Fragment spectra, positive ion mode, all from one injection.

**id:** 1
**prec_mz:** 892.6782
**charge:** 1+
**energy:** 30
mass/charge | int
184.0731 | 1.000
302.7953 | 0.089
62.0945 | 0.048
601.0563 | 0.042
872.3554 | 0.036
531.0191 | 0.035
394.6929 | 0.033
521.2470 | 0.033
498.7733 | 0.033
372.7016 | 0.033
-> Level 3: PC 44:5 | C52H94NO8P | [M+H]+. Sum composition; the individual chains are not resolved. Elutes at 16.2 min.
Assigned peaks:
- 184.0731 = C5H15NO4P+

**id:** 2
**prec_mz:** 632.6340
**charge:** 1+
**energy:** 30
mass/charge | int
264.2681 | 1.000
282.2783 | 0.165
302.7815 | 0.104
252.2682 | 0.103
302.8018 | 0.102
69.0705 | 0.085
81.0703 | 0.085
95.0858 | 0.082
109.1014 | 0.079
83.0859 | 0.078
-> Lipid: Cer 18:1;O2/24:0 (C42H83NO3, [M+H-H2O]+). Double-bond positions are not determined. Elutes at 16.4 min.
Assigned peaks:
- 69.0705 = C5H9+
- 81.0703 = C6H9+
- 83.0859 = C6H11+
- 95.0858 = C7H11+
- 109.1014 = C8H13+
- 252.2682 = C17H34N+

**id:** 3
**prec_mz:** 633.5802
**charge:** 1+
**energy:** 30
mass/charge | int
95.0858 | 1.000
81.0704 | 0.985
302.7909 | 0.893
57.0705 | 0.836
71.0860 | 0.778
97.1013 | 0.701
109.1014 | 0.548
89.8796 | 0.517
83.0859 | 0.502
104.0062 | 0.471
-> Ion C41H77O4+, likely [M+H-H2O]+ of C41H78O5; structure open. Estimated probability 1.00. Elutes at 15.9 min.
Assigned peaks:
- 57.0705 = C4H9+
- 71.0860 = C5H11+
- 81.0704 = C6H9+
- 83.0859 = C6H11+
- 95.0858 = C7H11+
- 97.1013 = C7H13+
- 109.1014 = C8H13+

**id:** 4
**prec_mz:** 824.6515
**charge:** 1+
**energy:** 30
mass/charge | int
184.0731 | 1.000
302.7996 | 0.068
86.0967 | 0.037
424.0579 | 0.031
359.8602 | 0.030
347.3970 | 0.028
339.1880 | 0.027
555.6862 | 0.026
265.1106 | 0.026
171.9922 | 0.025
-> Lipid: PC O-40:4 (C48H90NO7P, [M+H]+). Elutes at 15.9 min.
Assigned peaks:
- 184.0731 = C5H15NO4P+

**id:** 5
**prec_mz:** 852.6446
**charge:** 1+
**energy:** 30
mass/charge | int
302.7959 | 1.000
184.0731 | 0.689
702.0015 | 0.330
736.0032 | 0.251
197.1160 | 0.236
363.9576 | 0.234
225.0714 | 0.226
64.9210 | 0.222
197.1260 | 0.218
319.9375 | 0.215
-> Precursor ion composition C49H91NO8P+; no structure assigned. Elutes at 16.5 min.
Assigned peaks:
- 184.0731 = C5H15NO4P+

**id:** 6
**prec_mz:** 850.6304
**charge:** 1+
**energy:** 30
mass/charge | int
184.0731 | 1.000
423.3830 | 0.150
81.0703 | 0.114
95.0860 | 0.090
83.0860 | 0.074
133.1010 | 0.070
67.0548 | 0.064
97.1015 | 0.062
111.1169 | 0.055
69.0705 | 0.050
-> The ion is C49H89NO8P+. Likely class: Glycerophospholipids. Estimated probability 0.97. Elutes at 16.0 min.
Assigned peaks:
- 67.0548 = C5H7+
- 69.0705 = C5H9+
- 81.0703 = C6H9+
- 83.0860 = C6H11+
- 95.0860 = C7H11+
- 97.1015 = C7H13+
- 111.1169 = C8H15+
- 133.1010 = C10H13+
- 184.0731 = C5H15NO4P+
- 423.3830 = C27H51O3+

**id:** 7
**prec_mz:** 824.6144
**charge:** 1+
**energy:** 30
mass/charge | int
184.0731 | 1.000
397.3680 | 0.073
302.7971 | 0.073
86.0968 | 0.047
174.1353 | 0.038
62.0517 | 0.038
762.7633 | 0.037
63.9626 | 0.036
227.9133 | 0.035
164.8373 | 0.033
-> Tentative composition C47H87NO8P+. Elutes at 16.1 min.
Assigned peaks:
- 86.0968 = C5H12N+
- 184.0731 = C5H15NO4P+
- 397.3680 = C25H49O3+

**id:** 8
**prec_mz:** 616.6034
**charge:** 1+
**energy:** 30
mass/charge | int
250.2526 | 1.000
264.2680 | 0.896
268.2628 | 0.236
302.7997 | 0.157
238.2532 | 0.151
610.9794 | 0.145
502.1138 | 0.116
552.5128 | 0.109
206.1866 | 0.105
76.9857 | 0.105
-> Level 3: Cer 41:2;O2 | C41H79NO3 | [M+H-H2O]+. Only the total of carbons and double bonds is known. Elutes at 16.1 min.
Assigned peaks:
- 238.2532 = C16H32N+
- 250.2526 = C17H32N+

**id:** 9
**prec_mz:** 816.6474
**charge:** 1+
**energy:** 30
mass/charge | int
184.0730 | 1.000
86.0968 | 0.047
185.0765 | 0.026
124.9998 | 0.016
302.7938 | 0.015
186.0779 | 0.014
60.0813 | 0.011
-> Lipid: PC 38:1 (C46H90NO8P, [M+H]+). Elutes at 16.1 min.
Assigned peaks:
- 86.0968 = C5H12N+
- 184.0730 = C5H15NO4P+

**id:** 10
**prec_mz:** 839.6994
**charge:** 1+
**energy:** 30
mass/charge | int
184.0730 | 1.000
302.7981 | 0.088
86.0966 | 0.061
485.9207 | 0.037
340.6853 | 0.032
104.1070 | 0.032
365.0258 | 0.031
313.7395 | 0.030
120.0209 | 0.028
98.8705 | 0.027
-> SM 44:3;O2, C49H95N2O6P, [M+H]+; sphingomyelin by its class-specific fragments. Only the total of carbons and double bonds is known. Elutes at 16.1 min.
Assigned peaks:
- 86.0966 = C5H12N+
- 184.0730 = C5H15NO4P+

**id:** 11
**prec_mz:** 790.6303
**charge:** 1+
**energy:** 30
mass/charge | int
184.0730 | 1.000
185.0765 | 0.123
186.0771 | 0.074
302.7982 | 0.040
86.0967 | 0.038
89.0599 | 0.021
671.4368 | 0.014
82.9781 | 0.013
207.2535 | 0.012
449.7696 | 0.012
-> Level 3: PC 36:0 | C44H88NO8P | [M+H]+. Elutes at 16.0 min.
Assigned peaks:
- 184.0730 = C5H15NO4P+

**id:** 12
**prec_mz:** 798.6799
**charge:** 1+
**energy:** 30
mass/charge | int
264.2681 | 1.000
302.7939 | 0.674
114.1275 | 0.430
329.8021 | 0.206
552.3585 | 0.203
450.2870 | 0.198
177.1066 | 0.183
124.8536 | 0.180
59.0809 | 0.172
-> [M+H]+ of HexCer 18:1;O2/23:0, C47H91NO8 (rule-based lipid annotation). Double-bond positions are not determined. Elutes at 16.5 min.
Assigned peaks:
- 114.1275 = C7H16N+

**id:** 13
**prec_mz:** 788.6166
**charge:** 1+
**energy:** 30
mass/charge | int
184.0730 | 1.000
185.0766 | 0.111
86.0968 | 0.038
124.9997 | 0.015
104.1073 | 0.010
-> Ion C44H87NO8P+, likely [M+H]+ of C44H86NO8P; structure open. Likely class: Glycerophospholipids. Estimated probability 0.99. Elutes at 16.0 min.
Assigned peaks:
- 184.0730 = C5H15NO4P+

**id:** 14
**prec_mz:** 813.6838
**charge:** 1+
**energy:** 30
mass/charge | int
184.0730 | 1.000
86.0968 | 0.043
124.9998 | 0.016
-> Ion C47H94N2O6P+, likely [M+H]+ of C47H93N2O6P; structure open. Likely class: Sphingolipids. Estimated probability 0.99. Elutes at 16.4 min.
Assigned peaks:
- 86.0968 = C5H12N+
- 184.0730 = C5H15NO4P+

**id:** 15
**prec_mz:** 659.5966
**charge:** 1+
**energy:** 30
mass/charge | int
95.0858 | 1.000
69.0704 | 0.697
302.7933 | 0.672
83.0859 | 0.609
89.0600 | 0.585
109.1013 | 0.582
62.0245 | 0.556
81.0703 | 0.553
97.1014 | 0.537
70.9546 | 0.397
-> Ion C43H79O4+, likely [M+H-H2O]+ of C43H80O5; structure open. Estimated probability 1.00. Elutes at 15.9 min.
Assigned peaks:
- 69.0704 = C5H9+
- 81.0703 = C6H9+
- 83.0859 = C6H11+
- 95.0858 = C7H11+
- 97.1014 = C7H13+
- 109.1013 = C8H13+

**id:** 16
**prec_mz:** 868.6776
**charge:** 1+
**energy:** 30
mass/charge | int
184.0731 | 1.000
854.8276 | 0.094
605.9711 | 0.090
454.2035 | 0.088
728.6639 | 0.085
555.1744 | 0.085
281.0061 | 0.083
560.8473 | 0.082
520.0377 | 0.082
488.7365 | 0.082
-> Fragments are those of a phosphatidylcholine. Mass fits PC 42:3, C50H94NO8P, as [M+H]+. Sum composition; the individual chains are not resolved. Elutes at 16.2 min.
Assigned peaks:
- 184.0731 = C5H15NO4P+

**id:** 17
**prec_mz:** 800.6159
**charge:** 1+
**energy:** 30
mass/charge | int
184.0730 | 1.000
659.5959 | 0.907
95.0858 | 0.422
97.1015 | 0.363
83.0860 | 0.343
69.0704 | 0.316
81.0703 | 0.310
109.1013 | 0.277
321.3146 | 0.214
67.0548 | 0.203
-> The ion is C45H87NO8P+. Likely class: Glycerophospholipids. Estimated probability 1.00. Elutes at 15.9 min.
Assigned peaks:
- 67.0548 = C5H7+
- 69.0704 = C5H9+
- 81.0703 = C6H9+
- 83.0860 = C6H11+
- 95.0858 = C7H11+
- 97.1015 = C7H13+
- 109.1013 = C8H13+
- 184.0730 = C5H15NO4P+

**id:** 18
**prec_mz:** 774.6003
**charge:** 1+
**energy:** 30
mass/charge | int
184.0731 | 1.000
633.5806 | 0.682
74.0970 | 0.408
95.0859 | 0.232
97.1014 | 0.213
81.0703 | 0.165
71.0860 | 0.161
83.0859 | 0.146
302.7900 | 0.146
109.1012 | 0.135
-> The ion is C43H85NO8P+. Likely class: Glycerophospholipids. Estimated probability 0.99. Elutes at 15.9 min.
Assigned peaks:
- 71.0860 = C5H11+
- 74.0970 = C4H12N+
- 81.0703 = C6H9+
- 83.0859 = C6H11+
- 95.0859 = C7H11+
- 97.1014 = C7H13+
- 109.1012 = C8H13+
- 184.0731 = C5H15NO4P+

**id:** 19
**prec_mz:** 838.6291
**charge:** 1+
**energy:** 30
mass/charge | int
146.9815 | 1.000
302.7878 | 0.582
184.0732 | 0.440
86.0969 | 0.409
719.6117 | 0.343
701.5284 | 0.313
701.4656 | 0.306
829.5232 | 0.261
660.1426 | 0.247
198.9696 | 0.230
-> Lipid PC 38:1 (C46H90NO8P, [M+Na]+); chains and positions are not fixed. This ion alone may not settle the call. Estimated probability 0.93. Elutes at 15.9 min.
Assigned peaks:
- 86.0969 = C5H12N+
- 146.9815 = C2H5NaO4P+
- 701.5284 = C43H74O5P+
- 719.6117 = C45H84O4P+

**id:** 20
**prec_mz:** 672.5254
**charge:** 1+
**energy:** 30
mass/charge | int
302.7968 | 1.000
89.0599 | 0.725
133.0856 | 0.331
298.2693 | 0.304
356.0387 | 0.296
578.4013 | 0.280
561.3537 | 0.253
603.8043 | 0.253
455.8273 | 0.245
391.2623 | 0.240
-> Unknown. Elutes at 16.1 min.

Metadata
MS platform: Thermo Q Exactive HF-X Orbitrap
Run type: pooled QC
Method: data-dependent MS2, positive mode
This injection: material: Hep3B Cells; chromatography: Reversed phase; Thermo Accucore C30 (150 x 2.1mm,2.6um)
Project: Hep3B PNPLA3 wild type and PNPLA3(I148M) lipidomics
Accession: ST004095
